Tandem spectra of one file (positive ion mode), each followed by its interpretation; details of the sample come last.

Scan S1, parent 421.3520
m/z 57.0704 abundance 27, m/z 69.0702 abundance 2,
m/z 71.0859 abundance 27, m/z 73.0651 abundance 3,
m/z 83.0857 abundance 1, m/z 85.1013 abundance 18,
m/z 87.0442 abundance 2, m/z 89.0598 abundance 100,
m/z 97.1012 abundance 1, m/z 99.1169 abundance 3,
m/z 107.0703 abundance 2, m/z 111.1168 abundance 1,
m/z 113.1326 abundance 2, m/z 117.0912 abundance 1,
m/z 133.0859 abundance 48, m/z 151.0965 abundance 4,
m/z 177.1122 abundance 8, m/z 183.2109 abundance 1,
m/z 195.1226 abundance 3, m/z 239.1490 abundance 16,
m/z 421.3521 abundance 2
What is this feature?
Ion C23H49O6+, likely [M+H]+ of C23H48O6; structure open. Class: Organooxygen compounds. Confidence 0.98. tR 6.1 min.
Chance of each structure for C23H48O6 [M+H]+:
  2-[2-[2-[2-(2-tridecoxyethoxy)ethoxy]ethoxy]ethoxy]ethanol, CCCCCCCCCCCCCOCCOCCOCCOCCOCCO 0.48
  not listed 0.52
Annotated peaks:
  m/z 421.3521 C23H49O6+ precursor
  m/z 239.1490 C10H23O6+ loss of C13H26
  m/z 85.1013 C6H13+
  m/z 71.0859 C5H11+
  m/z 57.0704 C4H9+

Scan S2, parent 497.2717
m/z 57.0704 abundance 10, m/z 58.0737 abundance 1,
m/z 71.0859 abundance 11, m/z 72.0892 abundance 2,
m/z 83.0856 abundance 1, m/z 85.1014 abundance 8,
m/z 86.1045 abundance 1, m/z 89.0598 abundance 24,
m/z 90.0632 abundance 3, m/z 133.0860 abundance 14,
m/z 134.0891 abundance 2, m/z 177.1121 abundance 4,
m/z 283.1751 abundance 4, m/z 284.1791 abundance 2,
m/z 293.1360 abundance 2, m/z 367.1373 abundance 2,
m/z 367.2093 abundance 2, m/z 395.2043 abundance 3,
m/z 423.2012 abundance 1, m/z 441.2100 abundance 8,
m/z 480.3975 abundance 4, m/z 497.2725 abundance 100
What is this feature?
Ion C24H42NaO9+, likely [M+Na]+ of C24H42O9; structure open. Confidence 0.92. tR 6.1 min.
Annotated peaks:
  m/z 497.2725 C24H42NaO9+ precursor
  m/z 441.2100 C20H34NaO9+ loss of C4H8
  m/z 395.2043 C19H32NaO7+ loss of C5H10O2
  m/z 367.2093 C18H32NaO6+ loss of C6H10O3
  m/z 367.1373 C16H24NaO8+ loss of C8H18O
  m/z 293.1360 C14H22NaO5+
  m/z 283.1751 C12H27O7+
  m/z 177.1121 C8H17O4+
  m/z 133.0860 C6H13O3+
  m/z 89.0598 C4H9O2+
  m/z 85.1014 C6H13+
  m/z 83.0856 C6H11+
  m/z 71.0859 C5H11+
  m/z 57.0704 C4H9+

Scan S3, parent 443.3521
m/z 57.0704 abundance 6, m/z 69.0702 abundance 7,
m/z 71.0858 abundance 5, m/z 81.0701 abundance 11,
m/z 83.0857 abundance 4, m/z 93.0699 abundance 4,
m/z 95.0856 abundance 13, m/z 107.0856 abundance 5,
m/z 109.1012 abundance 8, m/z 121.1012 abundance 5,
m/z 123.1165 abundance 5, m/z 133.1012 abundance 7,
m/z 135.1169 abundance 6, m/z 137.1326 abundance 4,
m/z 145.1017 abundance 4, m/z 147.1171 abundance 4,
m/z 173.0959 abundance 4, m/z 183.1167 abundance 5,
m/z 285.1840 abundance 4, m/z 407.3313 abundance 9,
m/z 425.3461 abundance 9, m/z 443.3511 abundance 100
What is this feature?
The ion is C29H47O3+. Class: Steroids and steroid derivatives. Confidence 0.99. tR 6.3 min.
Chance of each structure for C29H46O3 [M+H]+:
  7-dehydroporiferasterol peroxide, CCC(C=CC(C)C1CCC2C1(C)CCC1C23C=CC2(CC(O)CCC12C)OO3)C(C)C 0.10
  not listed 0.90
Annotated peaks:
  m/z 443.3511 C29H47O3+ precursor
  m/z 407.3313 C29H43O+ loss of 2 H2O
  m/z 183.1167 C14H15+
  m/z 173.0959 C12H13O+
  m/z 147.1171 C11H15+
  m/z 145.1017 C11H13+
  m/z 137.1326 C10H17+
  m/z 135.1169 C10H15+
  m/z 133.1012 C10H13+
  m/z 123.1165 C9H15+
  m/z 121.1012 C9H13+
  m/z 109.1012 C8H13+
  m/z 107.0856 C8H11+
  m/z 95.0856 C7H11+
  m/z 93.0699 C7H9+
  m/z 83.0857 C6H11+
  m/z 81.0701 C6H9+
  m/z 71.0858 C5H11+
  m/z 69.0702 C5H9+
  m/z 57.0704 C4H9+

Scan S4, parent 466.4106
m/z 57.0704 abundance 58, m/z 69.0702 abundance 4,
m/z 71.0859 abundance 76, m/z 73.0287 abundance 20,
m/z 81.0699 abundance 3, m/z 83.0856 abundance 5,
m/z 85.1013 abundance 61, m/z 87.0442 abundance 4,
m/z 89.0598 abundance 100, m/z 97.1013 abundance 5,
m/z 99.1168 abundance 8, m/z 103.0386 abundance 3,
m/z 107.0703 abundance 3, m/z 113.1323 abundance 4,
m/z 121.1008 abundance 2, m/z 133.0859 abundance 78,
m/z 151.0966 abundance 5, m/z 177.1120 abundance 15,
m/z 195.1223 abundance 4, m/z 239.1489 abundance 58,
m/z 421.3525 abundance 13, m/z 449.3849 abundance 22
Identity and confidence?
Ion C25H56NO6+, likely [M+NH4]+ of C25H52O6; structure open. Confidence 0.96. tR 6.3 min.
Chance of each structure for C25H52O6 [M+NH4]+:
  CCCCCCCCCCCCCCCOCCOCCOCCOCCOCCO 0.30
  not listed 0.70
Annotated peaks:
  m/z 449.3849 C25H53O6+ loss of NH3
  m/z 421.3525 C23H49O6+ loss of C2H7N
  m/z 239.1489 C10H23O6+
  m/z 195.1223 C8H19O5+
  m/z 151.0966 C6H15O4+
  m/z 113.1323 C8H17+
  m/z 99.1168 C7H15+
  m/z 97.1013 C7H13+
  m/z 85.1013 C6H13+
  m/z 83.0856 C6H11+
  m/z 73.0287 C3H5O2+
  m/z 71.0859 C5H11+
  m/z 69.0702 C5H9+
  m/z 57.0704 C4H9+

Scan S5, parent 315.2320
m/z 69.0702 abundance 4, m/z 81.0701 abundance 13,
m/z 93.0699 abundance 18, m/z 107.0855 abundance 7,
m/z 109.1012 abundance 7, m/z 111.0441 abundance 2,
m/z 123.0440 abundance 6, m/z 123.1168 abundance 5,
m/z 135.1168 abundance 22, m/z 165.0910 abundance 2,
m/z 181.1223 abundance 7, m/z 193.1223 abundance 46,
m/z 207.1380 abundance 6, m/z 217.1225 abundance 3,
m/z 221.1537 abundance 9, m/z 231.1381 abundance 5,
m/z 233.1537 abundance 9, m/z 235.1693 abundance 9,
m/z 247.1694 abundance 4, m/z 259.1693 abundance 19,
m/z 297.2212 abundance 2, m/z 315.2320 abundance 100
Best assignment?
Ion C21H31O2+, likely [M+H]+ of C21H30O2; structure open. Confidence 0.94. tR 6.3 min.
Chance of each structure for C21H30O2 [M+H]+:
  delta9-Tetrahydrocannabinol, CCCCCc1cc(O)c2c(c1)OC(C)(C)C1CCC(C)=CC21 0.21
  Cannabidiol, C=C(C)C1CCC(C)=CC1c1c(O)cc(CCCCC)cc1O 0.19
  Isotetrahydrocannabinol, C=C(C)C1CCC2(C)CC1c1c(O)cc(CCCCC)cc1O2 0.04
  C=C(C)C1CCC=C(C)C1c1c(O)cc(CCCCC)cc1O 0.04
  CC=CC1CCC(C)=CC1c1c(O)cc(CCCCC)cc1O 0.04
  not listed 0.48
Annotated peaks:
  m/z 315.2320 C21H31O2+ precursor
  m/z 259.1693 C17H23O2+ loss of C4H8
  m/z 247.1694 C16H23O2+ loss of C5H8
  m/z 235.1693 C15H23O2+ loss of C6H8
  m/z 233.1537 C15H21O2+ loss of C6H10
  m/z 231.1381 C15H19O2+ loss of C6H12
  m/z 221.1537 C14H21O2+ loss of C7H10
  m/z 217.1225 C14H17O2+ loss of C7H14
  m/z 207.1380 C13H19O2+ loss of C8H12
  m/z 193.1223 C12H17O2+ loss of C9H14
  m/z 181.1223 C11H17O2+ loss of C10H14
  m/z 165.0910 C10H13O2+ loss of C11H18
  m/z 135.1168 C10H15+ loss of C11H16O2
  m/z 123.1168 C9H15+ loss of C12H16O2
  m/z 123.0440 C7H7O2+ loss of C14H24
  m/z 111.0441 C6H7O2+
  m/z 109.1012 C8H13+
  m/z 107.0855 C8H11+
  m/z 93.0699 C7H9+
  m/z 81.0701 C6H9+
  m/z 69.0702 C5H9+

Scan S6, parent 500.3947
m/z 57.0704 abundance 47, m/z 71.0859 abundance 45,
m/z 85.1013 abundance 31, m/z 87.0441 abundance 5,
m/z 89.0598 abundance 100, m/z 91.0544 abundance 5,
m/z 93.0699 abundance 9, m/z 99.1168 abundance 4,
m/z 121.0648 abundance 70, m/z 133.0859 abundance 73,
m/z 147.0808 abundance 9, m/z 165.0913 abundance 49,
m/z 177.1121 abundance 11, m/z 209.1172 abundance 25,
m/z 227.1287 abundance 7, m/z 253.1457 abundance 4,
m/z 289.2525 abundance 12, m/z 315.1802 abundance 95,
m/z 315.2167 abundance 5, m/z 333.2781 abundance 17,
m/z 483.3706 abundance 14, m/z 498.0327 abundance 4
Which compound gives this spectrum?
The ion is C28H54NO6+. Class: Benzene and substituted derivatives. Confidence 0.96. tR 6.4 min.
Annotated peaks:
  m/z 315.2167 C17H31O5+ loss of C11H23NO
  m/z 315.1802 C16H27O6+ loss of C12H27N
  m/z 227.1287 C12H19O4+
  m/z 209.1172 C12H17O3+
  m/z 165.0913 C10H13O2+
  m/z 147.0808 C10H11O+
  m/z 121.0648 C8H9O+
  m/z 93.0699 C7H9+
  m/z 91.0544 C7H7+
  m/z 87.0441 C4H7O2+
  m/z 85.1013 C6H13+
  m/z 71.0859 C5H11+
  m/z 57.0704 C4H9+

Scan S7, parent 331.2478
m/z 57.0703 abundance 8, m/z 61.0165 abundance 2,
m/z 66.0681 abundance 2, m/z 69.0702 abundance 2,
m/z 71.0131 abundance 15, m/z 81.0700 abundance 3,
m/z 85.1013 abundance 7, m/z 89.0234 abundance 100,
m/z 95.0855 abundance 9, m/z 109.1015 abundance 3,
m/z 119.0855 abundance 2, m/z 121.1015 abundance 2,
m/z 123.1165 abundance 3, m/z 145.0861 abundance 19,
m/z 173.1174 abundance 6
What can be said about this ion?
Ion C18H35O5+, likely [M+H]+ of C18H34O5; structure open. Confidence 0.98. tR 6.4 min.
Annotated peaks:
  m/z 173.1174 C9H17O3+ loss of C9H18O2
  m/z 145.0861 C7H13O3+ loss of C11H22O2
  m/z 95.0855 C7H11+
  m/z 89.0234 C3H5O3+
  m/z 85.1013 C6H13+
  m/z 71.0131 C3H3O2+
  m/z 57.0703 C4H9+

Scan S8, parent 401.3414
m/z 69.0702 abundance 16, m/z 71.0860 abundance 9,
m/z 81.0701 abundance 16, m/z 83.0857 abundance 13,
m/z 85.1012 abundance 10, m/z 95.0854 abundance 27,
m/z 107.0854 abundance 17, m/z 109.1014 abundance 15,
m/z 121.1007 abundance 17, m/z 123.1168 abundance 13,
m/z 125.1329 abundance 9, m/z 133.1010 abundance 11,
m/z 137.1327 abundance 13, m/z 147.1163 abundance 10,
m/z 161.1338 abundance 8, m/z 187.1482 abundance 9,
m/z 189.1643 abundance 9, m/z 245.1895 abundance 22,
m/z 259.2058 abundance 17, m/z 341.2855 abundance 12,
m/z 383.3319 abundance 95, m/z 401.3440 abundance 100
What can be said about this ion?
The ion is C27H45O2+. Confidence 0.99. tR 6.5 min.
Annotated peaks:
  m/z 401.3440 C27H45O2+ precursor
  m/z 383.3319 C27H43O+ loss of H2O
  m/z 259.2058 C18H27O+ loss of C9H18O
  m/z 245.1895 C17H25O+ loss of C10H20O
  m/z 189.1643 C14H21+
  m/z 187.1482 C14H19+
  m/z 147.1163 C11H15+
  m/z 137.1327 C10H17+
  m/z 133.1010 C10H13+
  m/z 125.1329 C9H17+
  m/z 123.1168 C9H15+
  m/z 121.1007 C9H13+
  m/z 109.1014 C8H13+
  m/z 107.0854 C8H11+
  m/z 95.0854 C7H11+
  m/z 85.1012 C6H13+
  m/z 83.0857 C6H11+
  m/z 81.0701 C6H9+
  m/z 71.0860 C5H11+
  m/z 69.0702 C5H9+

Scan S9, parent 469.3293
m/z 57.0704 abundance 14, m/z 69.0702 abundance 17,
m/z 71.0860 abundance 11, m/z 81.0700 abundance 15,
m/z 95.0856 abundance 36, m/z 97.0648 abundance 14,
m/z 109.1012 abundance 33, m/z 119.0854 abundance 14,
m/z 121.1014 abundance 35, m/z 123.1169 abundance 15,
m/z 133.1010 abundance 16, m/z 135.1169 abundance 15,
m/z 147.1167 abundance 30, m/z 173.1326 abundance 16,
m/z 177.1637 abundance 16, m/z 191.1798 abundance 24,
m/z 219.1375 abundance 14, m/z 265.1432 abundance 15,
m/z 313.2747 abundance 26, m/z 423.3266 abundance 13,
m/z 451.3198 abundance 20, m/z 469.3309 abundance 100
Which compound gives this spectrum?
Precursor ion composition C30H45O4+; no structure assigned. tR 6.5 min.
Annotated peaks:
  m/z 469.3309 C30H45O4+ precursor
  m/z 451.3198 C30H43O3+ loss of H2O
  m/z 423.3266 C29H43O2+ loss of CH2O2
  m/z 313.2747 C19H37O3+ loss of C11H8O
  m/z 265.1432 C15H21O4+
  m/z 219.1375 C14H19O2+
  m/z 191.1798 C14H23+
  m/z 177.1637 C13H21+
  m/z 173.1326 C13H17+
  m/z 147.1167 C11H15+
  m/z 135.1169 C10H15+
  m/z 133.1010 C10H13+
  m/z 123.1169 C9H15+
  m/z 121.1014 C9H13+
  m/z 119.0854 C9H11+
  m/z 109.1012 C8H13+
  m/z 97.0648 C6H9O+
  m/z 95.0856 C7H11+
  m/z 81.0700 C6H9+
  m/z 71.0860 C5H11+
  m/z 69.0702 C5H9+
  m/z 57.0704 C4H9+

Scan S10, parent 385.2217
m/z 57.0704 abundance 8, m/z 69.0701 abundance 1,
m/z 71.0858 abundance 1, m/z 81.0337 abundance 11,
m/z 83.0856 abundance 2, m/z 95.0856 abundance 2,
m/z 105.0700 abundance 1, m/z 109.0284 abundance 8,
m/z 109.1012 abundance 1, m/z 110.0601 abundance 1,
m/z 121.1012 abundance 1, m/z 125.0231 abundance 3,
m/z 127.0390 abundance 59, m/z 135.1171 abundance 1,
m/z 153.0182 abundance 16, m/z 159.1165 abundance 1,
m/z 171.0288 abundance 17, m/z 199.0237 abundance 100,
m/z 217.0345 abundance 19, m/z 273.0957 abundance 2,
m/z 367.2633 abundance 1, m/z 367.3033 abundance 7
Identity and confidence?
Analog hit: Dodecyl gallate | CCCCCCCCCCCCOC(=O)c1cc(O)c(O)c(O)c1 | [M+H]+ | delta +46.0055 | +CH2O2. Ion C20H33O7+, neutral C20H32O7. The link is tentative. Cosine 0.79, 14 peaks. tR 6.5 min.
Annotated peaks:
  m/z 217.0345 C8H9O7+ loss of C12H24
  m/z 199.0237 C8H7O6+ loss of C12H26O
  m/z 171.0288 C7H7O5+
  m/z 153.0182 C7H5O4+
  m/z 135.1171 C10H15+
  m/z 127.0390 C6H7O3+
  m/z 125.0231 C6H5O3+
  m/z 121.1012 C9H13+
  m/z 109.1012 C8H13+
  m/z 109.0284 C6H5O2+
  m/z 95.0856 C7H11+
  m/z 83.0856 C6H11+
  m/z 81.0337 C5H5O+
  m/z 71.0858 C5H11+
  m/z 57.0704 C4H9+

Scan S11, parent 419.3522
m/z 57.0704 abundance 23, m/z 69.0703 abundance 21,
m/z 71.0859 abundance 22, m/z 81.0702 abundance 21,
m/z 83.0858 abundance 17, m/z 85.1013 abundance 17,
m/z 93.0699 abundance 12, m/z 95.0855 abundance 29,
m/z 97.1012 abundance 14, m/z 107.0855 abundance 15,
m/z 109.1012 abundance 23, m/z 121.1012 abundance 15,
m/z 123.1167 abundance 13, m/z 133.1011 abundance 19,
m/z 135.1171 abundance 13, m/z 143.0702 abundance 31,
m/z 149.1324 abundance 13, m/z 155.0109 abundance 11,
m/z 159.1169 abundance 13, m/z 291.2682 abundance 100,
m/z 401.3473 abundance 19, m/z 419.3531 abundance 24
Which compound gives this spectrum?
The ion is C27H47O3+. Confidence 1.00. tR 6.5 min.
Annotated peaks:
  m/z 419.3531 C27H47O3+ precursor
  m/z 291.2682 C20H35O+ loss of C7H12O2
  m/z 159.1169 C12H15+
  m/z 149.1324 C11H17+
  m/z 143.0702 C7H11O3+
  m/z 135.1171 C10H15+
  m/z 133.1011 C10H13+
  m/z 123.1167 C9H15+
  m/z 121.1012 C9H13+
  m/z 109.1012 C8H13+
  m/z 107.0855 C8H11+
  m/z 97.1012 C7H13+
  m/z 95.0855 C7H11+
  m/z 93.0699 C7H9+
  m/z 85.1013 C6H13+
  m/z 83.0858 C6H11+
  m/z 81.0702 C6H9+
  m/z 71.0859 C5H11+
  m/z 69.0703 C5H9+
  m/z 57.0704 C4H9+

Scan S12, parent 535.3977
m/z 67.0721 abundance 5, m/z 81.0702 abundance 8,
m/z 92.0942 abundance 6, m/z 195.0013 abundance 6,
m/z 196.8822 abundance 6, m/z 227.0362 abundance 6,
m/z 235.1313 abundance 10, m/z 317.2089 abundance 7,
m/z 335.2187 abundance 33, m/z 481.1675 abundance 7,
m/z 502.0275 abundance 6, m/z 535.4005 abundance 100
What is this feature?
Unassigned. tR 6.5 min.

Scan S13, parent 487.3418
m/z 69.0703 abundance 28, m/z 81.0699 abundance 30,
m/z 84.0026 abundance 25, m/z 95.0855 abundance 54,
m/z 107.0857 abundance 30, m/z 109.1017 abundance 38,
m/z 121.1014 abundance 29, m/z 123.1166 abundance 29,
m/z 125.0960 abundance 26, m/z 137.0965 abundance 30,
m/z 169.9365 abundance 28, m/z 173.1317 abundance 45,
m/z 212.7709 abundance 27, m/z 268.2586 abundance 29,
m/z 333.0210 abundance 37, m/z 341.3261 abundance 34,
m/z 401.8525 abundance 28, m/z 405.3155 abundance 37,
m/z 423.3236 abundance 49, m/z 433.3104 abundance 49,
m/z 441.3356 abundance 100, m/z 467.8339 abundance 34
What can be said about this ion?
The ion is C30H47O5+. Confidence 0.99. tR 6.6 min.
Chance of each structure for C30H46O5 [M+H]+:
  CC1CCC2(C(=O)O)CCC3(C)C(=CC(=O)C4C5(C)CC(O)C(O)C(C)(C)C5CCC43C)C2C1C 0.13
  CC1C(=O)CC2(C(=O)O)CCC3(C)C(=CCC4C5(C)CC(O)C(O)C(C)(C)C5CCC43C)C2C1C 0.03
  not listed 0.84
Annotated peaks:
  m/z 441.3356 C29H45O3+ loss of CH2O2
  m/z 433.3104 C30H41O2+ loss of 3 H2O
  m/z 405.3155 C29H41O+ loss of CH6O4
  m/z 173.1317 C13H17+
  m/z 137.0965 C9H13O+
  m/z 125.0960 C8H13O+
  m/z 123.1166 C9H15+
  m/z 121.1014 C9H13+
  m/z 109.1017 C8H13+
  m/z 107.0857 C8H11+
  m/z 95.0855 C7H11+
  m/z 81.0699 C6H9+
  m/z 69.0703 C5H9+

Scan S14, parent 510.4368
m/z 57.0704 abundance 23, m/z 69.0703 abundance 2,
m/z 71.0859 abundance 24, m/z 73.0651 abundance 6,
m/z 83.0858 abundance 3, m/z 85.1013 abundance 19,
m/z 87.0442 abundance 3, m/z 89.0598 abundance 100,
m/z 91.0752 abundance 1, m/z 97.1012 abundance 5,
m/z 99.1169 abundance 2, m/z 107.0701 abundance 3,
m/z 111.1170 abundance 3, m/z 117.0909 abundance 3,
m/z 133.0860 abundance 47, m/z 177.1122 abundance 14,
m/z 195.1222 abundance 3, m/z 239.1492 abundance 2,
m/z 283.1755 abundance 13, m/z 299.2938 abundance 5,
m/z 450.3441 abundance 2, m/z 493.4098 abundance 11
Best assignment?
Ion C27H60NO7+, likely [M+NH4]+ of C27H56O7; structure open. Class: Organooxygen compounds. Confidence 0.98. tR 6.7 min.
Chance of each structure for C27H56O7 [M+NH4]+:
  CCCCCCCCCCCCCCCOCCOCCOCCOCCOCCOCCO 0.53
  not listed 0.47
Annotated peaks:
  m/z 493.4098 C27H57O7+ loss of NH3
  m/z 283.1755 C12H27O7+
  m/z 97.1012 C7H13+
  m/z 85.1013 C6H13+
  m/z 73.0651 C4H9O+
  m/z 71.0859 C5H11+
  m/z 57.0704 C4H9+

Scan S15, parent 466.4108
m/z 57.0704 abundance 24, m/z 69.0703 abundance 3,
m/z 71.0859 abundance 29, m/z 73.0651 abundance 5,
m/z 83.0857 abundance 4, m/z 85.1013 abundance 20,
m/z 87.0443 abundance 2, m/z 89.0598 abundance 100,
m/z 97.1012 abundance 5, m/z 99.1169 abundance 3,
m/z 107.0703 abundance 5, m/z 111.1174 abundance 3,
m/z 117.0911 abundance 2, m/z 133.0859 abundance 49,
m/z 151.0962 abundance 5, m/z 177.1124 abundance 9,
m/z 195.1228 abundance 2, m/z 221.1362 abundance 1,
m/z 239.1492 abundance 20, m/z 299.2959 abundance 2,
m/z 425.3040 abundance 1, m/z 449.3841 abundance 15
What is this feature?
Ion C25H56NO6+, likely [M+NH4]+ of C25H52O6; structure open. Class: Organooxygen compounds. Confidence 0.96. tR 6.7 min.
Chance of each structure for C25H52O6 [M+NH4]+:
  CCCCCCCCCCCCCCCOCCOCCOCCOCCOCCO 0.30
  not listed 0.70
Annotated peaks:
  m/z 449.3841 C25H53O6+ loss of NH3
  m/z 239.1492 C10H23O6+
  m/z 151.0962 C6H15O4+
  m/z 107.0703 C4H11O3+
  m/z 97.1012 C7H13+
  m/z 85.1013 C6H13+
  m/z 73.0651 C4H9O+
  m/z 71.0859 C5H11+
  m/z 57.0704 C4H9+

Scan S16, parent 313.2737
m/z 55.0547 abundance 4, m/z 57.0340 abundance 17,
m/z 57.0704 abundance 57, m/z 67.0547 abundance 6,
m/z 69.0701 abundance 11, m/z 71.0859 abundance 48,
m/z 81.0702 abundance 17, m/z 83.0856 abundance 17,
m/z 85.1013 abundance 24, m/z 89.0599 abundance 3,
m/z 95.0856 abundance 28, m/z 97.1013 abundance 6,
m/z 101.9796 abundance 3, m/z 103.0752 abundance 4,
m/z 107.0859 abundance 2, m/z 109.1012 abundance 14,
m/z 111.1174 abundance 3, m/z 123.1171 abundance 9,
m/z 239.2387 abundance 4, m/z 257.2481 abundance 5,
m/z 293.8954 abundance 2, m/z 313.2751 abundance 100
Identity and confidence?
The ion is C19H37O3+. Class: Glycerolipids. Confidence 1.00. tR 6.8 min.
Annotated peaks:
  m/z 313.2751 C19H37O3+ precursor
  m/z 257.2481 C16H33O2+ loss of C3H4O
  m/z 123.1171 C9H15+ loss of C10H22O3
  m/z 111.1174 C8H15+
  m/z 109.1012 C8H13+
  m/z 107.0859 C8H11+
  m/z 103.0752 C5H11O2+
  m/z 97.1013 C7H13+
  m/z 95.0856 C7H11+
  m/z 85.1013 C6H13+
  m/z 83.0856 C6H11+
  m/z 81.0702 C6H9+
  m/z 71.0859 C5H11+
  m/z 69.0701 C5H9+
  m/z 67.0547 C5H7+
  m/z 57.0704 C4H9+
  m/z 57.0340 C3H5O+
  m/z 55.0547 C4H7+

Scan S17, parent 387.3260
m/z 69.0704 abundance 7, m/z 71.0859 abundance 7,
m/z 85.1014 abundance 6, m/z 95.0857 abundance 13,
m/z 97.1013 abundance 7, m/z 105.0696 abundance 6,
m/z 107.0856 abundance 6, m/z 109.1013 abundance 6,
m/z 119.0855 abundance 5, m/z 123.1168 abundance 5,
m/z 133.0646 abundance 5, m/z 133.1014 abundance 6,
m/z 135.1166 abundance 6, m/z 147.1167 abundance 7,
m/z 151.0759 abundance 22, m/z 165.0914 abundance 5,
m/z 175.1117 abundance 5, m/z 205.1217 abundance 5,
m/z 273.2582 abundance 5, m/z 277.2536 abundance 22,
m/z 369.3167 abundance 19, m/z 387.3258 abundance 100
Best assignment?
The ion is C26H43O2+. Confidence 0.97. tR 6.9 min.
Annotated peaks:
  m/z 387.3258 C26H43O2+ precursor
  m/z 369.3167 C26H41O+ loss of H2O
  m/z 277.2536 C19H33O+ loss of C7H10O
  m/z 273.2582 C20H33+ loss of C6H10O2
  m/z 205.1217 C13H17O2+ loss of C13H26
  m/z 175.1117 C12H15O+
  m/z 165.0914 C10H13O2+
  m/z 151.0759 C9H11O2+
  m/z 147.1167 C11H15+
  m/z 135.1166 C10H15+
  m/z 133.1014 C10H13+
  m/z 133.0646 C9H9O+
  m/z 123.1168 C9H15+
  m/z 119.0855 C9H11+
  m/z 109.1013 C8H13+
  m/z 107.0856 C8H11+
  m/z 105.0696 C8H9+
  m/z 97.1013 C7H13+
  m/z 95.0857 C7H11+
  m/z 85.1014 C6H13+
  m/z 71.0859 C5H11+
  m/z 69.0704 C5H9+

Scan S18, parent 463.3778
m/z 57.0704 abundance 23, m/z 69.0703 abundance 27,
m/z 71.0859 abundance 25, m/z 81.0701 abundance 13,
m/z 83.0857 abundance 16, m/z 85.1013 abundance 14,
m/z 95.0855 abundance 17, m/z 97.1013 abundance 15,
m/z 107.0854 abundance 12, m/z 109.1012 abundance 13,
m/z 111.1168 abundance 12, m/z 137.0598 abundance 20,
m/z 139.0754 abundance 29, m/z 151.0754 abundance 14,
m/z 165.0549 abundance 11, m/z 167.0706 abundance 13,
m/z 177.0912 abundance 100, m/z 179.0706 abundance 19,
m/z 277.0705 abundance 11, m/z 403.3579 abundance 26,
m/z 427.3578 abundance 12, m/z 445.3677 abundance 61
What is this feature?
The ion is C29H51O4+. Confidence 0.99. tR 6.9 min.
Annotated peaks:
  m/z 445.3677 C29H49O3+ loss of H2O
  m/z 427.3578 C29H47O2+ loss of 2 H2O
  m/z 403.3579 C27H47O2+ loss of C2H4O2
  m/z 179.0706 C10H11O3+
  m/z 177.0912 C11H13O2+
  m/z 167.0706 C9H11O3+
  m/z 165.0549 C9H9O3+
  m/z 151.0754 C9H11O2+
  m/z 139.0754 C8H11O2+
  m/z 137.0598 C8H9O2+
  m/z 111.1168 C8H15+
  m/z 109.1012 C8H13+
  m/z 107.0854 C8H11+
  m/z 97.1013 C7H13+
  m/z 95.0855 C7H11+
  m/z 85.1013 C6H13+
  m/z 83.0857 C6H11+
  m/z 81.0701 C6H9+
  m/z 71.0859 C5H11+
  m/z 69.0703 C5H9+
  m/z 57.0704 C4H9+

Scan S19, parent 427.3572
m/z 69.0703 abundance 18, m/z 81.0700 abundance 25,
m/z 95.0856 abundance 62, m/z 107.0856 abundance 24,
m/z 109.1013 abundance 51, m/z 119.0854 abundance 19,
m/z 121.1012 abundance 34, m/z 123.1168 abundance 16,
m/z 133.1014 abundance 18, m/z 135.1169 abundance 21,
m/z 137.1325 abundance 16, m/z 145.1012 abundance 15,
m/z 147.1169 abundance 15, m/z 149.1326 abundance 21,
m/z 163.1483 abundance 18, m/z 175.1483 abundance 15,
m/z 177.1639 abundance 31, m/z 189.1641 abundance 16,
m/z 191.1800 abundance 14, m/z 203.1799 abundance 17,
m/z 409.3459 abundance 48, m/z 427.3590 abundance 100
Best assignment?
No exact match. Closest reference: 24(S)-hydroxycholesterol, CC(C)C(O)CCC(C)C1CCC2C3CC=C4CC(O)CCC4(C)C3CCC12C ([M+H-H2O]+ 385.3465), shifted by +42.0106 (+C2H2O). Ion formula C29H47O2+. The scaffold is a hypothesis. tR 6.9 min.
Annotated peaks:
  m/z 427.3590 C29H47O2+ precursor
  m/z 409.3459 C29H45O+ loss of H2O
  m/z 203.1799 C15H23+
  m/z 191.1800 C14H23+
  m/z 189.1641 C14H21+
  m/z 177.1639 C13H21+
  m/z 175.1483 C13H19+
  m/z 163.1483 C12H19+
  m/z 149.1326 C11H17+
  m/z 147.1169 C11H15+
  m/z 145.1012 C11H13+
  m/z 137.1325 C10H17+
  m/z 135.1169 C10H15+
  m/z 133.1014 C10H13+
  m/z 123.1168 C9H15+
  m/z 121.1012 C9H13+
  m/z 119.0854 C9H11+
  m/z 109.1013 C8H13+
  m/z 107.0856 C8H11+
  m/z 95.0856 C7H11+
  m/z 81.0700 C6H9+
  m/z 69.0703 C5H9+

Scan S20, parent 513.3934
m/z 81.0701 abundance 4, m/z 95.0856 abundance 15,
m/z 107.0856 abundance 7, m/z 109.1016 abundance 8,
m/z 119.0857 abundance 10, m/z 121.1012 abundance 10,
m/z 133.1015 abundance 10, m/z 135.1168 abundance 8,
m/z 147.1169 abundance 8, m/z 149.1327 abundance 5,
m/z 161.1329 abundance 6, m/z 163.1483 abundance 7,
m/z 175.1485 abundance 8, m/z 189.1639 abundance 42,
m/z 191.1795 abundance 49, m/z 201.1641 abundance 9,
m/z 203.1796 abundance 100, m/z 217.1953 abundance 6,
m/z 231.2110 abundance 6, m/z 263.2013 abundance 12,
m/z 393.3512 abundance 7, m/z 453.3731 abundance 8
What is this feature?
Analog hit: Ursolic acid 3-acetate | CC(=O)OC1CCC2(C)C(CCC3(C)C2CC=C2C4C(C)C(C)CCC4(C(=O)O)CCC23C)C1(C)C | [M+H]+ | delta +14.0157 | +CH2. Ion C33H53O4+, neutral C33H52O4. Suggests one more CH2 (methylated form or homolog). The link is tentative. tR 7.0 min.
Annotated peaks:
  m/z 453.3731 C31H49O2+ loss of C2H4O2
  m/z 393.3512 C29H45+ loss of C4H8O4
  m/z 263.2013 C17H27O2+
  m/z 231.2110 C17H27+
  m/z 217.1953 C16H25+
  m/z 203.1796 C15H23+
  m/z 201.1641 C15H21+
  m/z 191.1795 C14H23+
  m/z 189.1639 C14H21+
  m/z 175.1485 C13H19+
  m/z 163.1483 C12H19+
  m/z 161.1329 C12H17+
  m/z 149.1327 C11H17+
  m/z 147.1169 C11H15+
  m/z 135.1168 C10H15+
  m/z 133.1015 C10H13+
  m/z 121.1012 C9H13+
  m/z 119.0857 C9H11+
  m/z 109.1016 C8H13+
  m/z 107.0856 C8H11+
  m/z 95.0856 C7H11+
  m/z 81.0701 C6H9+

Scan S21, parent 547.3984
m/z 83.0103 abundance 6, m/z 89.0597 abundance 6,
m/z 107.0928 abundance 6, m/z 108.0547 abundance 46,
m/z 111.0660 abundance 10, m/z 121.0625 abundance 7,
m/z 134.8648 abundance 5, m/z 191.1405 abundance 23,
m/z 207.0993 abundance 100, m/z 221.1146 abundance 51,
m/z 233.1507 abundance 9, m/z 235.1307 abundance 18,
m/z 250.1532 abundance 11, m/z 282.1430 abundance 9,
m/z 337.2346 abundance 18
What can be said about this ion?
No confident match or formula. tR 7.0 min.

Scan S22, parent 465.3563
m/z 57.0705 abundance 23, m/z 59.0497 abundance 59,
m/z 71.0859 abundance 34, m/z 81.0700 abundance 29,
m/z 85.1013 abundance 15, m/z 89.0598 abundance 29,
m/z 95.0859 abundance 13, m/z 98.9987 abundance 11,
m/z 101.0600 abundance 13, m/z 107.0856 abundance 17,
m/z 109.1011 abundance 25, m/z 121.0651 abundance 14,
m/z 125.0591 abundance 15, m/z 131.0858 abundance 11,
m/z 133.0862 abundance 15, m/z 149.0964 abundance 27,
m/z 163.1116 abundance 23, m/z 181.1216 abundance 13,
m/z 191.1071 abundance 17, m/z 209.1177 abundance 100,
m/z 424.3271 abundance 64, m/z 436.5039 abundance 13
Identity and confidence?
The ion is C28H49O5+. Confidence 0.93. tR 7.1 min.
Annotated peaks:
  m/z 209.1177 C12H17O3+
  m/z 191.1071 C12H15O2+
  m/z 181.1216 C11H17O2+
  m/z 163.1116 C11H15O+
  m/z 149.0964 C10H13O+
  m/z 131.0858 C10H11+
  m/z 125.0591 C7H9O2+
  m/z 121.0651 C8H9O+
  m/z 109.1011 C8H13+
  m/z 107.0856 C8H11+
  m/z 101.0600 C5H9O2+
  m/z 95.0859 C7H11+
  m/z 85.1013 C6H13+
  m/z 81.0700 C6H9+
  m/z 71.0859 C5H11+
  m/z 59.0497 C3H7O+
  m/z 57.0705 C4H9+

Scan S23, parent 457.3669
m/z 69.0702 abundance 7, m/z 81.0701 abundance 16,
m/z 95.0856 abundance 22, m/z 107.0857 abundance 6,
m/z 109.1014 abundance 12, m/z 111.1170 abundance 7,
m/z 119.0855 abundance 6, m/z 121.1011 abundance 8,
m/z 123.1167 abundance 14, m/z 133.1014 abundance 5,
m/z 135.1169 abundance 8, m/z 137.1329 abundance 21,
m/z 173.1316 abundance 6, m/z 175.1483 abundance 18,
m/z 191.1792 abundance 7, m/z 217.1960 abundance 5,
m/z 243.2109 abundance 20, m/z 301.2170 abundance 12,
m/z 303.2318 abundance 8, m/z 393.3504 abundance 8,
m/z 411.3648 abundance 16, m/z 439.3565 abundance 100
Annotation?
The ion is C30H49O3+. Confidence 1.00. tR 7.1 min.
Annotated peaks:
  m/z 439.3565 C30H47O2+ loss of H2O
  m/z 393.3504 C29H45+ loss of CH2O2 + H2O
  m/z 303.2318 C20H31O2+ loss of C10H18O
  m/z 301.2170 C20H29O2+ loss of C10H20O
  m/z 243.2109 C18H27+
  m/z 217.1960 C16H25+
  m/z 191.1792 C14H23+
  m/z 175.1483 C13H19+
  m/z 173.1316 C13H17+
  m/z 137.1329 C10H17+
  m/z 135.1169 C10H15+
  m/z 133.1014 C10H13+
  m/z 123.1167 C9H15+
  m/z 121.1011 C9H13+
  m/z 119.0855 C9H11+
  m/z 111.1170 C8H15+
  m/z 109.1014 C8H13+
  m/z 107.0857 C8H11+
  m/z 95.0856 C7H11+
  m/z 81.0701 C6H9+
  m/z 69.0702 C5H9+

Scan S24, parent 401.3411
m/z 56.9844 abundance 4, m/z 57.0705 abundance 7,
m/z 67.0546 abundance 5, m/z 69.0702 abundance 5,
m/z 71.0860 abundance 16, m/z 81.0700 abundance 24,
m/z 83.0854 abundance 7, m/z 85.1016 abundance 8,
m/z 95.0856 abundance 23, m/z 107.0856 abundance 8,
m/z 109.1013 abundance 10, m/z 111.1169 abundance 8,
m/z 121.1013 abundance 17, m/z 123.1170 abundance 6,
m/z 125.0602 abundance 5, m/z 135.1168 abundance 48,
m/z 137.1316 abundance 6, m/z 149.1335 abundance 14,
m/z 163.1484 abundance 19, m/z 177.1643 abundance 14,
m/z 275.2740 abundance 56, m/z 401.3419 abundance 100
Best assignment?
The ion is C27H45O2+. Confidence 1.00. tR 7.4 min.
Annotated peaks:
  m/z 401.3419 C27H45O2+ precursor
  m/z 275.2740 C20H35+ loss of C7H10O2
  m/z 177.1643 C13H21+
  m/z 163.1484 C12H19+
  m/z 149.1335 C11H17+
  m/z 137.1316 C10H17+
  m/z 135.1168 C10H15+
  m/z 125.0602 C7H9O2+
  m/z 123.1170 C9H15+
  m/z 121.1013 C9H13+
  m/z 111.1169 C8H15+
  m/z 109.1013 C8H13+
  m/z 107.0856 C8H11+
  m/z 95.0856 C7H11+
  m/z 85.1016 C6H13+
  m/z 83.0854 C6H11+
  m/z 81.0700 C6H9+
  m/z 71.0860 C5H11+
  m/z 69.0702 C5H9+
  m/z 67.0546 C5H7+
  m/z 57.0705 C4H9+

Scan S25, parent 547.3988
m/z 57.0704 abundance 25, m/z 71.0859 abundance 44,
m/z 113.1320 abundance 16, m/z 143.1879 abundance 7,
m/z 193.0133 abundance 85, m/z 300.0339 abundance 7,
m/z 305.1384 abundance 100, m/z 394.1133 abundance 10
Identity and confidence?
The ion is C33H55O6+. Class: Benzene and substituted derivatives. Confidence 1.00. tR 8.0 min.
Annotated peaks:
  m/z 305.1384 C17H21O5+
  m/z 193.0133 C9H5O5+
  m/z 113.1320 C8H17+
  m/z 71.0859 C5H11+
  m/z 57.0704 C4H9+

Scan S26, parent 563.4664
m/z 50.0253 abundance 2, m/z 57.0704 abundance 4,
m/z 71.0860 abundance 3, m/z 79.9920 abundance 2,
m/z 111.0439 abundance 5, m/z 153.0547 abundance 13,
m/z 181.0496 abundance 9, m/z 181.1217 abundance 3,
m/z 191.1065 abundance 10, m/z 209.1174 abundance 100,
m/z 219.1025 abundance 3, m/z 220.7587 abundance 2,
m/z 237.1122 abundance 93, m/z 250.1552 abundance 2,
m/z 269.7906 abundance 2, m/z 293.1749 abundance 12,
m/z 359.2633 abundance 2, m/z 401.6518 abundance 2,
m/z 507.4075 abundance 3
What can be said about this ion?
The ion is C35H63O5+. Confidence 0.98. tR 8.2 min.
Annotated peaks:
  m/z 293.1749 C17H25O4+
  m/z 237.1122 C13H17O4+
  m/z 209.1174 C12H17O3+
  m/z 191.1065 C12H15O2+
  m/z 181.0496 C9H9O4+
  m/z 153.0547 C8H9O3+
  m/z 111.0439 C6H7O2+
  m/z 57.0704 C4H9+

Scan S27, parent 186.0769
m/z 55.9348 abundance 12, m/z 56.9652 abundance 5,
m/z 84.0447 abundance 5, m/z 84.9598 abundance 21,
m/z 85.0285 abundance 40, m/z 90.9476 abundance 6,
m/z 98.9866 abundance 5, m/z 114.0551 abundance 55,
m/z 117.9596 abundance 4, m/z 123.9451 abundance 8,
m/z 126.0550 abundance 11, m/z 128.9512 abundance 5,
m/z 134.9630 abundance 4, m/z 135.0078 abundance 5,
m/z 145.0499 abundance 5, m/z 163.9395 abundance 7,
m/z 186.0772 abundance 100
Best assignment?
The ion is C8H12NO4+. Confidence 0.99. tR 10.4 min.
Annotated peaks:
  m/z 186.0772 C8H12NO4+ precursor
  m/z 145.0499 C6H9O4+ loss of C2H3N
  m/z 126.0550 C6H8NO2+ loss of C2H4O2
  m/z 114.0551 C5H8NO2+ loss of C3H4O2
  m/z 85.0285 C4H5O2+ loss of C4H7NO2
  m/z 84.0447 C4H6NO+ loss of C4H6O3

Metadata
Source: Homo sapiens
Acquired on: Q Exactive
Study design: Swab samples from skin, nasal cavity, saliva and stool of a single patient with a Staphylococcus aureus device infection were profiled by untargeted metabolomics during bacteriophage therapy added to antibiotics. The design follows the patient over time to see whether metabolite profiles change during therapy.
Run details: extract: methanol-water (4:1); method: C18 reverse phase, positive ESI, Q Exactive; clinical group: Staphylococcus aureus device infection; treatment: bacteriophage therapy with antibiotics; material: saliva swab; time: day 26
Study: Bacteriophage
Keywords: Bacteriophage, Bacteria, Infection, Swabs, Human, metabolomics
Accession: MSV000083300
